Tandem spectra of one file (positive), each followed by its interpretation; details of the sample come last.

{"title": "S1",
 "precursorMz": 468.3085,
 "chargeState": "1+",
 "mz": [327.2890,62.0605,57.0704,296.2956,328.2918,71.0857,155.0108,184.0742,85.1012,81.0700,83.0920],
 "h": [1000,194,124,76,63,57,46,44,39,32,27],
 "assignment": ["C20H39O3+","C2H8NO+","C4H9+","C19H38NO+","","C5H11+","C3H8O5P+","","","",""]}
Interpretation: lysophosphatidylethanolamine; LPE 17:0; C22H46NO7P; [M+H]+. RT 6.5 min.

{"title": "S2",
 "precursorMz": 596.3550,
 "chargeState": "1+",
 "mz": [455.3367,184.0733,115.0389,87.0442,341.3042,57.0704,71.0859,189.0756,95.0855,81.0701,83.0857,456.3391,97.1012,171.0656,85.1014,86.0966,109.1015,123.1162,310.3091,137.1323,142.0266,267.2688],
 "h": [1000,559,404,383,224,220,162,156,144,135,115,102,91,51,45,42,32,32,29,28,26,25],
 "assignment": ["C26H47O6+","C5H15NO4P+","C5H7O3+","C4H7O2+","C21H41O3+","C4H9+","C5H11+","C8H13O5+","C7H11+","C6H9+","C6H11+","","C7H13+","C8H11O4+","C6H13+","C5H12N+","","","","","",""]}
Interpretation: The ion is C28H55NO10P+. Confidence 1.00. RT 7.0 min.

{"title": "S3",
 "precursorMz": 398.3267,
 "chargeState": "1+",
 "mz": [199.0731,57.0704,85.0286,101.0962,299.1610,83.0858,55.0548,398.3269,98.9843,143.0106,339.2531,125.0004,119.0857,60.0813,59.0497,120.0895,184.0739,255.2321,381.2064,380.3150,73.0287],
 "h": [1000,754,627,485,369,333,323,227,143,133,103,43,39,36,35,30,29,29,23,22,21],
 "assignment": ["","C4H9+","C4H5O2+","C6H13O+","","C6H11+","C4H7+","C23H44NO4+ precursor","","","C20H35O4+","","","","","","","","","",""]}
Interpretation: Level 3: CAR 16:1 | C23H43NO4 | [M+H]+. The chain is known only by its carbons and double bonds. RT 6.5 min.

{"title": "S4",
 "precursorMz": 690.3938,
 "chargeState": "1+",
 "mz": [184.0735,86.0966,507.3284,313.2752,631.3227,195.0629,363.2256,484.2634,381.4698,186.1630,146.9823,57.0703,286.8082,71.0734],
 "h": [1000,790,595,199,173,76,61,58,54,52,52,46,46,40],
 "assignment": ["","C5H12N+","C27H48NaO7+","","C29H53NaO11P+","C8H12NaO4+","","C19H44NNaO9P+","","","C2H5NaO4P+","C4H9+","",""]}
Interpretation: The ion is C32H62NNaO11P+. Class: Glycerophospholipids. Confidence 0.97. RT 6.5 min.

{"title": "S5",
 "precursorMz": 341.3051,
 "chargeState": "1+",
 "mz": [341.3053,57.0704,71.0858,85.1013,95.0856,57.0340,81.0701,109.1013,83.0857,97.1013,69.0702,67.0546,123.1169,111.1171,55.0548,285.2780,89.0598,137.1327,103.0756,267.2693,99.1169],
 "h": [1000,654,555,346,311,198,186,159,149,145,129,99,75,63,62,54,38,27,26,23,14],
 "assignment": ["C21H41O3+ precursor","C4H9+","C5H11+","C6H13+","C7H11+","C3H5O+","C6H9+","C8H13+","C6H11+","C7H13+","C5H9+","C5H7+","C9H15+","C8H15+","C4H7+","C18H37O2+","","C10H17+","C5H11O2+","",""]}
Interpretation: The ion is C21H41O3+. Class: Glycerolipids. Confidence 1.00. RT 6.7 min.

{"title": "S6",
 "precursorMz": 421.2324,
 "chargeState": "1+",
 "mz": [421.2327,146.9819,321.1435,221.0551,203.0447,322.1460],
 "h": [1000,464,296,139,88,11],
 "assignment": ["C18H39NaO7P+ precursor","C2H5NaO4P+","C12H27NaO6P+","C6H15NaO5P+","C6H13NaO4P+",""]}
Interpretation: C18H39NaO7P+; most likely C18H39O7P as [M+Na]+. No structure assigned. Confidence 1.00. RT 6.6 min.
Possible structures for C18H39O7P [M+Na]+ (probability): 17% Tri(butoxyethyl)phosphate, CCCCOCCOP(=O)(OCCOCCCC)OCCOCCCC; 83% none of these

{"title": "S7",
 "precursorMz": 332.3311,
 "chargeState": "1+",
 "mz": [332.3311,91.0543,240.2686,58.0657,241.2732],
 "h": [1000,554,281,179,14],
 "assignment": ["C23H42N+ precursor","C7H7+","C16H34N+","C3H8N+",""]}
Interpretation: The ion is C23H42N+. Confidence 1.00. RT 6.9 min.

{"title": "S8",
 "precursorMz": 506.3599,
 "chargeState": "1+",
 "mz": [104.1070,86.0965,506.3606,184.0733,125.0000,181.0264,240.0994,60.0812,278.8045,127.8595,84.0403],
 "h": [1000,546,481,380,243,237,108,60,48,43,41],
 "assignment": ["C5H14NO+","C5H12N+","C26H53NO6P+ precursor","C5H15NO4P+","C2H6O4P+","C5H10O5P+","C8H19NO5P+","C3H10N+","","",""]}
Interpretation: Lipid LPC O-18:2 (C26H52NO6P, [M+H]+); chains and positions are not fixed. Confidence 0.93. RT 6.6 min.

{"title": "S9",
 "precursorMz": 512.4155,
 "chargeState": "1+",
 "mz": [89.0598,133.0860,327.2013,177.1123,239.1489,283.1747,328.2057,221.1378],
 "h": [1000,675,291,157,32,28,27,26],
 "assignment": ["C4H9O2+","C6H13O3+","C14H31O8+","C8H17O4+","","","",""]}
Interpretation: C26H58NO8+; most likely C26H54O8 as [M+NH4]+. No structure assigned. Confidence 0.96. RT 7.0 min.
Possible structures for C26H54O8 [M+NH4]+ (probability): 30% Dodecylheptaglycol, CCCCCCCCCCCCOCCOCCOCCOCCOCCOCCOCCO; 5% CCCCCCCCCCC(C)OCCOCCOCCOCCOCCOCCOCCO (in silico); 65% none of these

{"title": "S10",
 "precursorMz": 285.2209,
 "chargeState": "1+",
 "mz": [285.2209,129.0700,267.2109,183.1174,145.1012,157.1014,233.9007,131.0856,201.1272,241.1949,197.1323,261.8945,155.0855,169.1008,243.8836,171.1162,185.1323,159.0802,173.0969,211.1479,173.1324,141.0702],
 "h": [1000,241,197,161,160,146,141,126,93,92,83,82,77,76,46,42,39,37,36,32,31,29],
 "assignment": ["C20H29O+ precursor","C10H9+","C20H27+","C14H15+","C11H13+","C12H13+","","C10H11+","C14H17O+","C18H25+","C15H17+","","C12H11+","C13H13+","","C13H15+","C14H17+","C11H11O+","C12H13O+","C16H19+","C13H17+","C11H9+"]}
Interpretation: The ion is C20H29O+. Confidence 1.00. RT 6.6 min.

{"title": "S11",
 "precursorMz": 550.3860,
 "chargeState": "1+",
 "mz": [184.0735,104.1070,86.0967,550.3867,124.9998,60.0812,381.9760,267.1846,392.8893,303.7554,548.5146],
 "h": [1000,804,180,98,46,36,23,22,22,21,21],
 "assignment": ["C5H15NO4P+","C5H14NO+","C5H12N+","C28H57NO7P+ precursor","C2H6O4P+","","","","","",""]}
Interpretation: [M+H]+ of LPC 20:1, C28H56NO7P (rule-based lipid annotation). RT 7.0 min.

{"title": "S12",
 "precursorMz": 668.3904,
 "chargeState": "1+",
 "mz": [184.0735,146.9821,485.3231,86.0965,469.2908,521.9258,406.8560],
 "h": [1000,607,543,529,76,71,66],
 "assignment": ["","C2H5NaO4P+","","C5H12N+","","",""]}
Interpretation: The ion is C33H60NNaO9P+. Confidence 0.93. RT 6.9 min.

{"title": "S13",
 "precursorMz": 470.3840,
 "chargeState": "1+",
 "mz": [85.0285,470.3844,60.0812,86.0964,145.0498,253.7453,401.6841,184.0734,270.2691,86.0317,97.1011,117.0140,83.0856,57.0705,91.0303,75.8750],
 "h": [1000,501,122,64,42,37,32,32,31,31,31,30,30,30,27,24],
 "assignment": ["C4H5O2+","C27H52NO5+ precursor","C3H10N+","C5H12N+","C6H9O4+","","","","","","","","","","",""]}
Interpretation: [M+H]+ of CAR 20:1;O, C27H51NO5 (rule-based lipid annotation). RT 6.8 min.

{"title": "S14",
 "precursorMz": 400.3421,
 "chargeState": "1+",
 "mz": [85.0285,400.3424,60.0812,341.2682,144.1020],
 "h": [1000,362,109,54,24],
 "assignment": ["C4H5O2+","C23H46NO4+ precursor","C3H10N+","C20H37O4+",""]}
Interpretation: The ion is C23H46NO4+. Confidence 1.00. RT 6.7 min.

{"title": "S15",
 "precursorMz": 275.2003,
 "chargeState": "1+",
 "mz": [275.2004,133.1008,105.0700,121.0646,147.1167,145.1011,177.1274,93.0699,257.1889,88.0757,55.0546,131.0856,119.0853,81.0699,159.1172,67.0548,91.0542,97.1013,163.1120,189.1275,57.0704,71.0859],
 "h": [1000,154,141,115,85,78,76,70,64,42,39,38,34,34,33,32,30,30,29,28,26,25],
 "assignment": ["C18H27O2+ precursor","C10H13+","C8H9+","C8H9O+","C11H15+","C11H13+","C12H17O+","C7H9+","","","C4H7+","C10H11+","C9H11+","C6H9+","C12H15+","C5H7+","C7H7+","C7H13+","C11H15O+","C13H17O+","C4H9+","C5H11+"]}
Interpretation: The ion is C18H27O2+. Class: Fatty Acyls. Confidence 1.00. RT 7.0 min.
Possible structures for C18H28O3 [M+H-H2O]+ (probability): 12% FA 18:4+1O, CCC=CCC1C(=O)C=CC1CCCCCCCC(=O)O; 3% 10-OPDA, CCC=CCC1C=CC(=O)C1CCCCCCCC(=O)O; 85% none of these

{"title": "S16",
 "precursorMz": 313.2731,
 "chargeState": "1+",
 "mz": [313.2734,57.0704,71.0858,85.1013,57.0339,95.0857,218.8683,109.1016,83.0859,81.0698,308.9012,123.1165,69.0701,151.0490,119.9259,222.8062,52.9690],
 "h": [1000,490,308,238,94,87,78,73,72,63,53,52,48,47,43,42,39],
 "assignment": ["C19H37O3+ precursor","C4H9+","C5H11+","C6H13+","C3H5O+","C7H11+","","C8H13+","C6H11+","C6H9+","","C9H15+","C5H9+","","","",""]}
Interpretation: The ion is C19H37O3+. Confidence 1.00. RT 6.7 min.

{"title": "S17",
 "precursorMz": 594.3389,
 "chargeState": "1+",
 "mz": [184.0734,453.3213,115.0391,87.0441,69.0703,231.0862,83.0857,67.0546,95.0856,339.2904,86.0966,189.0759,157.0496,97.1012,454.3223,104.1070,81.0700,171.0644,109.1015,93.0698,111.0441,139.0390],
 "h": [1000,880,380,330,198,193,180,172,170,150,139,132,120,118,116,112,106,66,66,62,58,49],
 "assignment": ["C5H15NO4P+","C26H45O6+","C5H7O3+","C4H7O2+","C5H9+","C10H15O6+","C6H11+","C5H7+","C7H11+","C21H39O3+","C5H12N+","C8H13O5+","C7H9O4+","C7H13+","","C5H14NO+","C6H9+","C8H11O4+","C8H13+","C7H9+","C6H7O2+","C7H7O3+"]}
Interpretation: The ion is C28H53NO10P+. Confidence 0.96. RT 6.5 min.

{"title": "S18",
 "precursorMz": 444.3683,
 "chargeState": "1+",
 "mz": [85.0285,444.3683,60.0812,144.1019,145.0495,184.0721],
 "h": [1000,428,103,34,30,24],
 "assignment": ["C4H5O2+","C25H50NO5+ precursor","C3H10N+","","",""]}
Interpretation: CAR 18:0;O, C25H49NO5, [M+H]+; acylcarnitine by its class-specific fragments. RT 6.6 min.

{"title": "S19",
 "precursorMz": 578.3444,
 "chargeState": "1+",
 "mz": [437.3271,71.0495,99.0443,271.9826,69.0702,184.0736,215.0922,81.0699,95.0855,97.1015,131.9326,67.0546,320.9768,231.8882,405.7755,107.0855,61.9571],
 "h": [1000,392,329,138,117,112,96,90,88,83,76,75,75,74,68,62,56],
 "assignment": ["C26H45O5+","C4H7O+","C5H7O2+","","C5H9+","C5H15NO4P+","C10H15O5+","C6H9+","C7H11+","C7H13+","","C5H7+","","","","C8H11+",""]}
Interpretation: The ion is C28H53NO9P+. Confidence 0.99. RT 6.7 min.

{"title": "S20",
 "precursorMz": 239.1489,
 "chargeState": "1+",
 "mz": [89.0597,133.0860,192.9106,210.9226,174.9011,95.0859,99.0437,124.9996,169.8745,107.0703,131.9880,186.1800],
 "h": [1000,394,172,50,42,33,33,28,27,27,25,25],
 "assignment": ["C4H9O2+","C6H13O3+","","","","","","","","","",""]}
Interpretation: The ion is C10H23O6+. May be an in-source fragment. Confidence 1.00. RT 7.0 min.

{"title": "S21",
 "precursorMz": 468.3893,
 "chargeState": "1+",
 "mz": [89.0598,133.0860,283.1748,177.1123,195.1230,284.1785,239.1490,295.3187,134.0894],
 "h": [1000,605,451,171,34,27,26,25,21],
 "assignment": ["","","C12H27O7+","","","","","",""]}
Interpretation: C24H54NO7+; most likely C24H50O7 as [M+NH4]+. No structure assigned. Confidence 0.90. RT 7.0 min.
Possible structures for C24H50O7 [M+NH4]+ (probability): 15% Hexaethylene glycol monododecyl ether, CCCCCCCCCCCCOCCOCCOCCOCCOCCOCCO; 5% CCCCCCCCCCC(C)OCCOCCOCCOCCOCCOCCO (in silico); 4% CCCCCCCC(CCCC)OCCOCCOCCOCCOCCOCCO; 76% none of these

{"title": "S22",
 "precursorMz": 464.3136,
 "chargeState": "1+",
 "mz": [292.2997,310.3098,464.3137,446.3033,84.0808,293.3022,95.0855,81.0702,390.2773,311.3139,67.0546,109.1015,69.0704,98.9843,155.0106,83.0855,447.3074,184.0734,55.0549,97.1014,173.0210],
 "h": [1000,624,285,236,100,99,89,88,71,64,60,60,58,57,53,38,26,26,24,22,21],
 "assignment": ["C20H38N+","C20H40NO+","C23H47NO6P+ precursor","C23H45NO5P+","C5H10N+","","C7H11+","C6H9+","C20H41NO4P+","","C5H7+","C8H13+","C5H9+","H4O4P+","C3H8O5P+","","","","","",""]}
Interpretation: C23H47NO6P+; most likely C23H46NO6P as [M+H]+. No structure assigned. Confidence 0.98. RT 6.5 min.
Possible structures for C23H46NO6P [M+H]+ (probability): 13% CCCCCC=CCC=CCCCCCCCCNCCOP(=O)(O)OCC(O)CO (in silico); 87% none of these

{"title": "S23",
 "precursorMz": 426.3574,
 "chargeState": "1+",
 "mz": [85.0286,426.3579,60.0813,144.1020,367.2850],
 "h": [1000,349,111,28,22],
 "assignment": ["C4H5O2+","C25H48NO4+ precursor","C3H10N+","",""]}
Interpretation: The ion is C25H48NO4+. Confidence 1.00. RT 6.9 min.

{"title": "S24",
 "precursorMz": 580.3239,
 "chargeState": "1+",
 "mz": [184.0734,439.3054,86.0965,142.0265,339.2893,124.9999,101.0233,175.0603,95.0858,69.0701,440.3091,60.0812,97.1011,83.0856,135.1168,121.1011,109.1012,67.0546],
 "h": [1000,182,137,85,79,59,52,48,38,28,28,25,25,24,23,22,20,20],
 "assignment": ["C5H15NO4P+","C25H43O6+","C5H12N+","C2H9NO4P+","C21H39O3+","C2H6O4P+","C4H5O3+","C7H11O5+","","","","","","","","","",""]}
Interpretation: The ion is C27H51NO10P+. Class: Glycerophospholipids. Confidence 0.99. RT 6.5 min.

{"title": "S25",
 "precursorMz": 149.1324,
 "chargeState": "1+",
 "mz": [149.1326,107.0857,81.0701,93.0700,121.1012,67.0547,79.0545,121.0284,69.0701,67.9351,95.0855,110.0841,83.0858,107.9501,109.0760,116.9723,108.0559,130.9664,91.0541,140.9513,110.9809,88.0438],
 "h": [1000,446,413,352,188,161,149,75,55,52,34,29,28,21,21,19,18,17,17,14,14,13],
 "assignment": ["C11H17+ precursor","C8H11+","C6H9+","C7H9+","C9H13+","C5H7+","C6H7+","","C5H9+","","C7H11+","","C6H11+","","","","","","","","",""]}
Interpretation: The ion is C11H17+. Confidence 1.00. RT 6.7 min.

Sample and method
Source: Mus musculus
Mass spectrometer: Q Exactive
Preparation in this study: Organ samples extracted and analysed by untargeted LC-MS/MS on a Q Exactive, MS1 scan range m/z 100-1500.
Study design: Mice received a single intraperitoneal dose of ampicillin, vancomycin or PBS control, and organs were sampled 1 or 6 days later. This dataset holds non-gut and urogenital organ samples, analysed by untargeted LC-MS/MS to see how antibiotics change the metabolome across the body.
Run details: sex: female; material: heart
Data set: ABX 3D Mouse Plates 22-28
Keywords: 3DMouse
MassIVE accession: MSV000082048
